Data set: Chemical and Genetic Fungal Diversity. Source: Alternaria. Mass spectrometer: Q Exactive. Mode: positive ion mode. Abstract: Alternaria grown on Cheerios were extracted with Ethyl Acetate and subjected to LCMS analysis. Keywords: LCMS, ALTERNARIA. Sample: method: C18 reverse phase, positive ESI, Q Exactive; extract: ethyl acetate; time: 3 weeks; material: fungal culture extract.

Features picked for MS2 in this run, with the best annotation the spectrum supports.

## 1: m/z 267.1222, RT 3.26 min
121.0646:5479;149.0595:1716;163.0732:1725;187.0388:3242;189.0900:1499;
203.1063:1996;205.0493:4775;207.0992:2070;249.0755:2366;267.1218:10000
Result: The ion is C14H19O5+.
Peaks:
- 267.1218 C14H19O5+ (precursor)
- 205.0493 C11H9O4+
- 203.1063 C13H15O2+
- 189.0900 C12H13O2+
- 187.0388 C11H7O3+
- 149.0595 C9H9O2+
- 121.0646 C8H9O+

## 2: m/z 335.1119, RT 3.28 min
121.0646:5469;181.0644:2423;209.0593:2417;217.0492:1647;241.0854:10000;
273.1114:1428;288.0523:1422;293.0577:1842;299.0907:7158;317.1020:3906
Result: C17H19O7+; most likely C17H18O7 as [M+H]+. No structure assigned.
Peaks:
- 317.1020 C17H17O6+
- 299.0907 C17H15O5+
- 273.1114 C16H17O4+
- 241.0854 C15H13O3+
- 217.0492 C12H9O4+
- 209.0593 C14H9O2+
- 181.0644 C13H9O+
- 121.0646 C8H9O+

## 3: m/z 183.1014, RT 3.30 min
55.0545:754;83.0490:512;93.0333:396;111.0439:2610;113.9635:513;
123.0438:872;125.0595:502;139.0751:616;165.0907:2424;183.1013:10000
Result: C10H15O3+; most likely C10H14O3 as [M+H]+. No structure assigned.
Peaks:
- 183.1013 C10H15O3+ (precursor)
- 165.0907 C10H13O2+
- 139.0751 C8H11O2+
- 125.0595 C7H9O2+
- 123.0438 C7H7O2+
- 111.0439 C6H7O2+
- 93.0333 C6H5O+
- 83.0490 C5H7O+
- 55.0545 C4H7+

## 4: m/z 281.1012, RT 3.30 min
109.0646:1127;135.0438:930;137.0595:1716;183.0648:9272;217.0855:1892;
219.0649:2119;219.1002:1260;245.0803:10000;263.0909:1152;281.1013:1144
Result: The ion is C14H17O6+.
Peaks:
- 281.1013 C14H17O6+ (precursor)
- 263.0909 C14H15O5+
- 245.0803 C14H13O4+
- 219.0649 C12H11O4+
- 217.0855 C13H13O3+
- 183.0648 C9H11O4+
- 137.0595 C8H9O2+
- 135.0438 C8H7O2+
- 109.0646 C7H9O+

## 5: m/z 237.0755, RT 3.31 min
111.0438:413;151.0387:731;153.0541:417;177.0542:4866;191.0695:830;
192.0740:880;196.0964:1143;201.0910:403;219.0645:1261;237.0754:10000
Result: The ion is C12H13O5+.
Peaks:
- 237.0754 C12H13O5+ (precursor)
- 219.0645 C12H11O4+
- 191.0695 C11H11O3+
- 177.0542 C10H9O3+
- 153.0541 C8H9O3+
- 151.0387 C8H7O3+
- 111.0438 C6H7O2+
Candidates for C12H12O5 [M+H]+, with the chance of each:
- 5% methyl 7-methoxy-2-methyl-3-oxo-1-benzofuran-2-carboxylate, COC(=O)C1(C)Oc2c(OC)cccc2C1=O
- 5% COc1c(O)cc2ccoc(CCC(=O)O)c1-2
- 4% COc1c(O)c(CCC(=O)O)cc2ccoc12
- 86% not listed
